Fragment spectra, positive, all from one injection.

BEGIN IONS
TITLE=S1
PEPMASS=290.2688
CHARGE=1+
290.2709 32
272.2586 10 C16H34NO2+ (H2O lost)
243.2494 9
242.2461 100 C15H32NO+ (CH4O2 lost)
143.0930 8
122.0911 5
119.0829 6
118.0864 8 C5H12NO2+
109.1007 5 C8H13+
107.0817 5
95.0489 5 C6H7O+
88.0759 18 C4H10NO+
END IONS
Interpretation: Ion C16H36NO3+, likely [M+H]+ of C16H35NO3; structure open. Class: Organonitrogen compounds. Estimated probability 0.80. Retention time: 320 s.
Candidates for C16H35NO3 [M+H]+, with the chance of each: N,N-bis(2-hydroxyethyl)dodecan-1-amine oxide, CCCCCCCCCCCC[N+]([O-])(CCO)CCO (46%); not listed (54%)

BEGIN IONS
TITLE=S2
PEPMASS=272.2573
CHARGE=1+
272.2540 17 precursor
256.2609 8
255.2555 9
254.2464 100 C16H32NO+ (H2O lost)
240.0650 5
100.0752 19 C5H10NO+
86.0582 12 C4H8NO+
70.0661 5
END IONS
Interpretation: Ion C16H34NO2+, likely [M+H]+ of C16H33NO2; structure open. Estimated probability 0.80. Retention time: 323 s.
Candidates for C16H33NO2 [M+H]+, with the chance of each: CCCCCCCCCCCCN1CCOC(O)C1 (in silico) (11%); not listed (89%)

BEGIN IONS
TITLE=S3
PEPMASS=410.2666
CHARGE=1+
410.2650 5 precursor
336.2298 6 C16H35NO4P+ (C3H6O2 lost)
257.2662 5
256.2631 24 C16H34NO+
239.2563 16
238.2523 100 C16H32N+
155.0092 5 C3H8O5P+
END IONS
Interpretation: Lipid LPE O-14:1 (C19H40NO6P, [M+H]+); chains and positions are not fixed. Estimated probability 0.93. Retention time: 359 s.

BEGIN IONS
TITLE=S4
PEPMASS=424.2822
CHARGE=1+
406.2722 4 C20H41NO5P+ (H2O lost)
350.2464 6
270.2780 17 C17H36NO+
253.2702 15
252.2681 100 C17H34N+
155.0097 5 C3H8O5P+
84.0798 5 C5H10N+
END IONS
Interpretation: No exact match. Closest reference: LPE O-16:1 ([M+H]+ 438.2979), shifted by -14.0157 (-CH2). So [M+H]+ of C20H42NO6P. Most simply one CH2 fewer (demethylated form or lower homolog), position undetermined. Treat the relationship as a lead only. Retention time: 376 s.

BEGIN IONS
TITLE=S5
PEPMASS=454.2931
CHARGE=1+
398.2070 7
397.2005 25
314.2794 30
313.2738 100 C19H37O3+
282.2822 13
239.2393 6
209.0722 6
201.1640 5 C15H21+
193.0829 5
155.0100 13 C3H8O5P+
121.1012 6 C9H13+
109.0995 7 C8H13+
98.9841 9 H4O4P+
95.0835 8
END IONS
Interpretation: Lipid: LPE 16:0 (C21H44NO7P, [M+H]+). Retention time: 387 s.

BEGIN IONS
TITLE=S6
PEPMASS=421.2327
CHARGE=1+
421.2324 100 precursor
419.1834 23
351.1720 4
322.1516 8
321.1443 64 C12H27NaO6P+
222.0542 3
221.0538 40 C6H15NaO5P+
212.1666 4
203.1033 4
203.0440 17
159.1206 4
146.9814 54 C2H5NaO4P+
141.0872 4 C6H14NaO2+
123.0422 3 C7H7O2+
119.0843 5 C9H11+
105.0689 4 C8H9+
93.0671 6
END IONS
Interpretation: Ion C18H39NaO7P+, likely [M+Na]+ of C18H39O7P; structure open. Class: Organic phosphoric acids and derivatives. Estimated probability 0.97. Retention time: 404 s.
Candidates for C18H39O7P [M+Na]+, with the chance of each: Tri(butoxyethyl)phosphate, CCCCOCCOP(=O)(OCCOCCCC)OCCOCCCC (17%); not listed (83%)

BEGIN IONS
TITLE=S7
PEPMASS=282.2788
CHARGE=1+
282.2791 42 precursor
265.2529 19 C18H33O+ (NH3 lost)
247.2389 23 C18H31+ (H2O + NH3 lost)
240.2680 38 C16H34N+ (C2H2O lost)
177.1628 15
163.1482 22
153.1269 18 C10H17O+
149.1331 48
139.1113 28 C9H15O+
135.1152 59 C10H15+
125.0949 32 C8H13O+
121.0992 70 C9H13+
114.0907 37 C6H12NO+
111.1161 32 C8H15+
111.0796 42 C7H11O+
109.1010 48 C8H13+
107.0846 68 C8H11+
100.0743 36 C5H10NO+
97.1003 80 C7H13+
97.0639 47 C6H9O+
95.0844 73 C7H11+
93.0683 43 C7H9+
86.0582 34 C4H8NO+
83.0845 100 C6H11+
81.0680 45
79.0536 28 C6H7+
72.0810 17 C4H10N+
69.0695 57 C5H9+
END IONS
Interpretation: Ion formula C18H36NO+; adduct and structure open. Class: Fatty Acyls. Estimated probability 0.99. Retention time: 472 s.

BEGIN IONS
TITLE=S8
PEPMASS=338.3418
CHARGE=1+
338.3415 70 precursor
321.3144 35 C22H41O+ (NH3 lost)
303.3027 43 C22H39+ (H2O + NH3 lost)
296.3327 25
177.1624 23 C13H21+
163.1466 39 C12H19+
149.1318 60 C11H17+
142.1210 29 C8H16NO+
139.1105 46 C9H15O+
135.1159 90 C10H15+
128.1066 34 C7H14NO+
125.0953 39 C8H13O+
123.1157 22 C9H15+
121.1004 84 C9H13+
114.0907 55 C6H12NO+
111.1161 31 C8H15+
111.0791 40 C7H11O+
109.1001 53 C8H13+
107.0848 45 C8H11+
100.0744 50 C5H10NO+
97.1002 100 C7H13+
97.0642 49 C6H9O+
95.0847 62 C7H11+
93.0691 42 C7H9+
86.0596 23 C4H8NO+
83.0850 92 C6H11+
81.0690 34 C6H9+
69.0694 35 C5H9+
END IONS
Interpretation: Ion formula C22H44NO+; adduct and structure open. Class: Fatty Acyls. Estimated probability 1.00. Retention time: 546 s.

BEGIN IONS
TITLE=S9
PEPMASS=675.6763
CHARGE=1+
339.3452 26
338.3416 100 C22H44NO+
322.3191 5
321.3147 29 C22H41O+
304.3083 5
303.3049 19 C22H39+
184.1690 4 C11H22NO+
149.1318 5 C11H17+
135.1155 4 C10H15+
114.0889 7
111.1162 7 C8H15+
109.1003 4 C8H13+
97.1009 6 C7H13+
END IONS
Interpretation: Ion formula C44H87N2O2+; adduct and structure open. Class: Fatty Acyls. Estimated probability 0.99. Retention time: 548 s.

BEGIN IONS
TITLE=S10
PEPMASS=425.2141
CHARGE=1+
425.2159 28 precursor
423.2363 25
423.1972 12
367.2058 13 C18H32NaO6+ (C2H2O2 lost)
365.1890 12 C18H30NaO6+ (C2H4O2 lost)
351.1762 13
311.1436 16 C14H24NaO6+
295.1513 39
293.1339 14 C14H22NaO5+
253.1385 16 C12H22NaO4+
253.1032 15 C11H18NaO5+
251.1244 23
237.1098 100
235.1316 33 C14H19O3+
235.0933 13 C11H16NaO4+
223.0942 22
221.1152 18 C13H17O3+
209.0773 33 C9H14NaO4+
195.0990 41
193.0829 31 C9H14NaO3+
181.0829 37 C8H14NaO3+
179.1037 16 C9H16NaO2+
179.0676 39 C8H12NaO3+
177.0881 18 C9H14NaO2+
163.0731 22
137.0575 20 C6H10NaO2+
123.0405 59 C5H8NaO2+
121.0636 12 C8H9O+
END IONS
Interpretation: Ion C20H34NaO8+, likely [M+Na]+ of C20H34O8; structure open. Estimated probability 0.90. Retention time: 648 s.

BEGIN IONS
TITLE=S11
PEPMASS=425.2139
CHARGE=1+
425.2158 26 precursor
423.2342 22
423.2022 15
365.1932 13
351.1794 13 C19H27O6+ (CH7NaO2 lost)
335.1829 16
295.1505 33
293.1388 11
277.1394 11 C14H22NaO4+
255.1212 19 C13H19O5+
253.1413 11
251.1248 11
238.1154 14
237.1097 100
235.1291 25 C12H20NaO3+
223.0919 18 C10H16NaO4+
209.0781 19
195.0995 39 C11H15O3+
193.0816 28 C9H14NaO3+
183.0608 12 C7H12NaO4+
181.0833 35 C8H14NaO3+
179.0680 34
177.0894 19 C11H13O2+
163.0727 15 C8H12NaO2+
151.0726 11 C7H12NaO2+
137.0561 23 C6H10NaO2+
123.0408 42 C5H8NaO2+
121.0615 14 C6H10NaO+
END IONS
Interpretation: Ion C20H34NaO8+, likely [M+Na]+ of C20H34O8; structure open. Estimated probability 0.90. Retention time: 712 s.

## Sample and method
Species: Ceratotherium simum simum
Acquired on: maXis
Study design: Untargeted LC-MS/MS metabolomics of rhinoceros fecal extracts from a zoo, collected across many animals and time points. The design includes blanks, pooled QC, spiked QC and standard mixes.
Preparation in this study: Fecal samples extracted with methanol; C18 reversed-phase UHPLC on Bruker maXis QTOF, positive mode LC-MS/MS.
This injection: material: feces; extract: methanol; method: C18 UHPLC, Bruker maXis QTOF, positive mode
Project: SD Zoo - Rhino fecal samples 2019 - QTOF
